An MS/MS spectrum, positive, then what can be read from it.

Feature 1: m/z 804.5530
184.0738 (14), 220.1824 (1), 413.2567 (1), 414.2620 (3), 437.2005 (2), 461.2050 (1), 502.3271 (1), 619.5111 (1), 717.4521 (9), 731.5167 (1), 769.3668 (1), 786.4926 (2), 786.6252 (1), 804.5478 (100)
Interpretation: PC 38:7, C46H78NO8P, [M+H]+; phosphatidylcholine by its class-specific fragments. Elutes at 5.5 min.
Peak formulas, by exact mass: 184.0738 = C5H15NO4P+; 502.3271 = C26H49NO6P+; 717.4521 = C41H66O8P+ (C5H13N lost); 804.5478 = precursor

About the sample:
Organism: Homo sapiens
Sample: material: white adipose tissue; treatment: vehicle control (untreated); method: positive ion mode
Title: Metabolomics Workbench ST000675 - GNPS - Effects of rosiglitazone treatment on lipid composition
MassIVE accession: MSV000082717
